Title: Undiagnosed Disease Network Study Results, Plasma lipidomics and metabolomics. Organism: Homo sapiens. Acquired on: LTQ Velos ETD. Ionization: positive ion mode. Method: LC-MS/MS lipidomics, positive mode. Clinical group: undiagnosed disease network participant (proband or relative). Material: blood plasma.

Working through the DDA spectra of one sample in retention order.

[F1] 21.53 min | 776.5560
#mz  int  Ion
91.0537  6  C7H7+
93.0694  6  C7H9+
95.0852  5  C7H11+
107.0853  5  C8H11+
119.0853  7  C9H11+
131.0853  6  C10H11+
133.1010  5  C10H13+
145.1009  5  C11H13+
184.0730  93  C5H15NO4P+
185.0766  16
186.0774  9
294.3150  16  C20H40N+
385.2732  100  C25H37O3+
392.2918  24  C20H43NO4P+
Result: Ion formula C45H79NO7P+; adduct and structure open.

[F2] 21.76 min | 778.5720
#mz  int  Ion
91.0538  10  C7H7+
93.0695  9  C7H9+
95.0852  10  C7H11+
105.0696  9  C8H9+
119.0854  16  C9H11+
121.1010  10  C9H13+
129.0545  11  C6H9O3+
133.1011  11  C10H13+
184.0731  12  C5H15NO4P+
203.1793  19  C15H23+
320.3310  21  C22H42N+
361.2733  100  C23H37O3+
387.2889  23  C25H39O3+
418.3075  42  C22H45NO4P+
Result: Ion formula C45H81NO7P+; adduct and structure open.

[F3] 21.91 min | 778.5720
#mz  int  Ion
91.0537  8  C7H7+
93.0694  7  C7H9+
95.0851  9  C7H11+
105.0694  6  C8H9+
119.0853  9  C9H11+
121.1009  6  C9H13+
131.0852  5  C10H11+
133.1010  7  C10H13+
184.0729  20  C5H15NO4P+
294.3150  13  C20H40N+
361.2733  16  C23H37O3+
387.2886  100  C25H39O3+
392.2917  21  C20H43NO4P+
418.3072  8  C22H45NO4P+
Result: Ion formula C45H81NO7P+; adduct and structure open. Likely class: Glycerophospholipids.

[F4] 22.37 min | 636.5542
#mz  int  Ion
93.0692  3
95.0850  8  C7H11+
97.1011  4
107.0849  3
109.1009  4
121.1005  7  C9H13+
123.1166  4  C9H15+
135.1164  5  C10H15+
245.2263  4
263.2365  6  C18H31O+
265.2517  5  C18H33O+
337.2731  86  C21H37O3+
339.2887  100  C21H39O3+
601.5189  32  C39H69O4+ (loss of H2O + NH3)
Result: Fragments are those of a diacylglycerol. Mass fits DG 18:1_18:2, C39H70O5, as [M+NH4]+.

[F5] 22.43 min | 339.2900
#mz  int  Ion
93.0694  3  C7H9+
95.0851  11  C7H11+
97.1008  8  C7H13+
107.0852  3  C8H11+
109.1008  7  C8H13+
111.1165  4  C8H15+
121.1009  9  C9H13+
123.1166  3  C9H15+
135.1167  10  C10H15+
149.1322  5  C11H17+ (loss of C10H22O3)
163.1479  3  C12H19+ (loss of C9H20O3)
247.2417  4  C18H31+ (loss of C3H8O3)
265.2522  5  C18H33O+ (loss of C3H6O2)
339.2887  100  precursor
Result: Ion formula C21H39O3+; adduct and structure open. Possibly an in-source product of F4.

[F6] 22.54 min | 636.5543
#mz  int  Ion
95.0849  13  C7H11+
100.9567  5
112.9470  5
121.1004  7  C9H13+
165.1624  6
220.9547  5
263.2376  7  C18H31O+
265.2531  9  C18H33O+
273.9474  5
337.2730  86  C21H37O3+
339.2890  100  C21H39O3+
401.0394  6
552.4747  6  C37H62NO2+ (loss of C2H12O3)
601.5206  26  C39H69O4+ (loss of H2O + NH3)
Result: Lipid: DG 18:1_18:2 (C39H70O5, [M+NH4]+).

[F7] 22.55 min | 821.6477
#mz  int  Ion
146.9816  10  C2H5NaO4P+
598.5916  3
616.6022  2
638.5833  100
639.5880  3
762.5756  40  C43H82NNaO6P+ (loss of C3H9N)
821.6500  4  precursor
Result: Ion C46H91N2NaO6P+, likely [M+Na]+ of C46H91N2O6P; structure open.

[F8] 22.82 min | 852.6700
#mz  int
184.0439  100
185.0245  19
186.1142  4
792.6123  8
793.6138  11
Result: No confident match or formula.

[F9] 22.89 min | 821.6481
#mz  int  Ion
146.9816  12  C2H5NaO4P+
598.5917  3
616.6025  2
638.5836  100
762.5758  31  C43H82NNaO6P+ (loss of C3H9N)
821.6516  2  precursor
Result: Ion C46H91N2NaO6P+, likely [M+Na]+ of C46H91N2O6P; structure open.

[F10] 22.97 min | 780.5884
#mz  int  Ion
91.0537  11  C7H7+
93.0694  9  C7H9+
95.0851  11  C7H11+
107.0852  8  C8H11+
119.0853  17  C9H11+
121.1009  10  C9H13+
129.0544  13  C6H9O3+
131.0853  8  C10H11+
133.1010  12  C10H13+
203.1791  21  C15H23+
269.2259  9  C20H29+
322.3462  30  C22H44N+
361.2731  100  C23H37O3+
420.3232  46  C22H47NO4P+
Result: Ion formula C45H83NO7P+; adduct and structure open.

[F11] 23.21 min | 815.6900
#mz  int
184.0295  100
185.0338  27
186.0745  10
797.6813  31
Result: Unknown.

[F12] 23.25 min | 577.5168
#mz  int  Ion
95.0851  55  C7H11+
97.1008  26  C7H13+
107.0853  7  C8H11+
109.1009  39  C8H13+
111.1166  11  C8H15+
121.1010  21  C9H13+
123.1166  20  C9H15+
135.1167  23  C10H15+
137.1323  9  C10H17+
149.1323  11  C11H17+
239.2366  14  C16H31O+
247.2419  11  C18H31+
265.2522  20  C18H33O+
577.5180  100  precursor
Result: Ion formula C37H69O4+; adduct and structure open. Likely class: Glycerolipids.

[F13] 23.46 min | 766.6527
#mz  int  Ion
236.2373  4
250.2531  2
252.2685  13  C17H34N+
264.2682  100  C18H34N+
265.2717  6
282.2790  12  C18H36NO+
340.3573  3
586.5928  2
588.6075  5  C40H78NO+ (loss of C6H10O6)
604.6031  3
Result: Ion C46H88NO7+, likely [M+H-H2O]+ of C46H89NO8; structure open.

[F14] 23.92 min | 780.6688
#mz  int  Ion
250.2530  11  C17H32N+
252.2685  13  C17H34N+
264.2682  100  C18H34N+
265.2717  8
282.2790  12  C18H36NO+
354.3730  3
602.6235  5  C41H80NO+ (loss of C6H10O6)
618.6185  3
Result: Ion C47H90NO7+, likely [M+H-H2O]+ of C47H91NO8; structure open.

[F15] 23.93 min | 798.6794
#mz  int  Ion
125.0003  4
184.0729  97
185.0770  10
250.2536  9
252.2683  9  C17H34N+
264.2681  100  C18H34N+
278.2823  4
282.2786  14  C18H36NO+
354.3737  2
404.1535  2
618.6209  2
739.5572  3
Result: [M+H]+ of HexCer 18:1;O2/23:0, C47H91NO8 (rule-based lipid annotation).

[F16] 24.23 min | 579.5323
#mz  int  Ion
95.0851  29  C7H11+
97.1007  12  C7H13+
109.1008  23  C8H13+
111.1165  7  C8H15+
123.1165  13  C9H15+
125.1322  2  C9H17+
137.1322  8  C10H17+
151.1480  3  C11H19+
165.1634  2  C12H21+
221.2263  2  C16H29+
239.2364  12  C16H31O+
249.2577  2  C18H33+
267.2677  7  C18H35O+
579.5334  100  precursor
Result: Ion formula C37H71O4+; adduct and structure open.

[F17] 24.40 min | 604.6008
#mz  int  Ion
236.2375  7  C16H30N+
250.2532  5  C17H32N+
252.2687  14  C17H34N+
264.2684  100  C18H34N+
265.2718  11
282.2791  22  C18H36NO+
283.2823  3
340.3575  3
Result: Fragments are those of a ceramide. Mass fits Cer 18:1;O2/22:0, C40H79NO3, as [M+H-H2O]+.

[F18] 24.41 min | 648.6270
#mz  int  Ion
127.0218  4
194.2394  4
252.2679  14  C17H34N+
262.2495  5
264.2681  100  C18H34N+
273.0034  4
277.1632  4
282.2781  27  C18H36NO+
300.2896  14  C18H38NO2+
406.7030  5
469.4192  4
573.4905  4
630.6241  8
648.6266  34  precursor
Result: Fragments are those of a ceramide. Mass fits Cer 18:1;O2/24:1, C42H81NO3, as [M+H]+.

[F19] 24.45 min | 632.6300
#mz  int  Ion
252.2683  13  C17H34N+
253.2718  6
264.2683  100  C18H34N+
265.2715  51
266.2740  5
282.2789  23  C18H36NO+
283.2820  12
392.3887  2
613.6097  8
614.6211  12  C42H80NO+ (loss of H2O)
632.6340  6  precursor
Result: ceramide; Cer 18:1;O2/24:0; C42H83NO3; [M+H-H2O]+.

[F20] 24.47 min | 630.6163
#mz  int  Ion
250.2529  6  C17H32N+
252.2684  13  C17H34N+
262.2530  45  C18H32N+
264.2682  100  C18H34N+
280.2632  9  C18H34NO+
282.2789  21  C18H36NO+
612.6075  6  C42H78NO+ (loss of H2O)
630.6183  3  precursor
Result: Level 3: Cer 42:2;O2 | C42H81NO3 | [M+H-H2O]+.

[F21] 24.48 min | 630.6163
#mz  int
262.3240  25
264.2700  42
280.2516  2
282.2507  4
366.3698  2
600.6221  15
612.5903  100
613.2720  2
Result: ceramide; Cer 18:1;O2/24:1; C42H81NO3; [M+H-H2O]+.

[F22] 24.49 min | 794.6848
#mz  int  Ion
252.2683  12  C17H34N+
264.2682  100  C18H34N+
282.2788  11  C18H36NO+
368.3884  3
614.6227  2
616.6389  5  C42H82NO+ (loss of C6H10O6)
632.6334  3
669.6349  4
Result: Ion C48H92NO7+, likely [M+H-H2O]+ of C48H93NO8; structure open. Likely class: Sphingolipids.

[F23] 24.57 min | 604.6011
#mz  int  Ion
224.2368  8  C15H30N+
236.2369  62  C16H30N+
250.2525  8  C17H32N+
252.2681  12  C17H34N+
254.2473  12  C16H32NO+
264.2680  100  C18H34N+
282.2787  20  C18H36NO+
340.3568  2
586.5916  7  C40H76NO+ (loss of H2O)
604.6020  4  precursor
Result: [M+H-H2O]+ of Cer 40:1;O2, C40H79NO3 (rule-based lipid annotation).

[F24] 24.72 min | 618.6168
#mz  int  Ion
236.2372  4
250.2530  11  C17H32N+
252.2684  9  C17H34N+
264.2684  74  C18H34N+
266.2841  13  C18H36N+
268.2631  2
278.2839  100  C19H36N+
282.2789  14  C18H36NO+
296.2944  20  C19H38NO+
340.3571  2
600.6077  6  C41H78NO+ (loss of H2O)
618.6197  3  precursor
Result: ceramide; Cer 41:1;O2; C41H81NO3; [M+H-H2O]+.

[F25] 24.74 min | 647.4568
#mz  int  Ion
147.1165  1  C11H15+
189.1637  1  C14H21+
264.2682  1
265.2715  1
347.1765  3  C20H28O3P+
385.2290  1
403.2391  1  C24H36O3P+
441.2912  10
591.3948  3  C38H56O3P+ (loss of C4H8)
647.4572  100  precursor
Result: Ion C42H64O3P+, likely [M+H]+ of C42H63O3P; structure open.
Ranked candidates for C42H63O3P [M+H]+: 42% Irgafos 168, CC(C)(C)c1ccc(OP(Oc2ccc(C(C)(C)C)cc2C(C)(C)C)Oc2ccc(C(C)(C)C)cc2C(C)(C)C)c(C(C)(C)C)c1; 3% tris(3,5-ditert-butylphenyl) phosphite, CC(C)(C)c1cc(OP(Oc2cc(C(C)(C)C)cc(C(C)(C)C)c2)Oc2cc(C(C)(C)C)cc(C(C)(C)C)c2)cc(C(C)(C)C)c1; 55% other

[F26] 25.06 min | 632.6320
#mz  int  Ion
252.2685  12  C17H34N+
264.2684  100  C18H34N+
265.2717  10
266.2841  11  C18H36N+
278.2838  91  C19H36N+
279.2873  8
282.2788  20  C18H36NO+
283.2819  2
296.2945  19  C19H38NO+
354.3730  2
368.3888  3
614.6226  5  C42H80NO+ (loss of H2O)
632.6356  5  precursor
Result: Lipid: Cer 42:1;O2 (C42H83NO3, [M+H-H2O]+).

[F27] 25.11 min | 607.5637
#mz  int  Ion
95.0851  27  C7H11+
97.1007  16  C7H13+
109.1008  22  C8H13+
111.1165  9  C8H15+
123.1165  13  C9H15+
125.1323  2  C9H17+
137.1322  7  C10H17+
151.1477  3  C11H19+
165.1637  1  C12H21+
193.1945  1
249.2573  4  C18H33+
267.2677  14  C18H35O+
495.2649  1
607.5648  100  precursor
Result: Ion formula C39H75O4+; adduct and structure open.

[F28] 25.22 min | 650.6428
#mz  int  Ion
122.0304  3
122.0960  4
171.7945  3
196.7956  3
252.2678  10  C17H34N+
263.9893  3
264.2681  100  C18H34N+
276.0427  3
282.2786  27  C18H36NO+
300.2889  14  C18H38NO2+
326.9784  4
328.3215  5  C20H42NO2+
555.6306  4
650.6428  14  precursor
Result: Head-group and chain ions give ceramide: Cer 18:1;O2/24:0, C42H83NO3, [M+H]+.

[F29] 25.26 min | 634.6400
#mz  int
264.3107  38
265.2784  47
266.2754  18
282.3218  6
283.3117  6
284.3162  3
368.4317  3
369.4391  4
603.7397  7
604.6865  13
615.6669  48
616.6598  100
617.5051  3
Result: Not annotated.

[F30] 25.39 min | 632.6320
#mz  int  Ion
252.2683  13  C17H34N+
264.2682  100  C18H34N+
282.2789  20  C18H36NO+
368.3883  2
614.6223  3
632.6340  2  precursor
Result: Ion formula C42H82NO2+; adduct and structure open. Likely class: Sphingolipids.
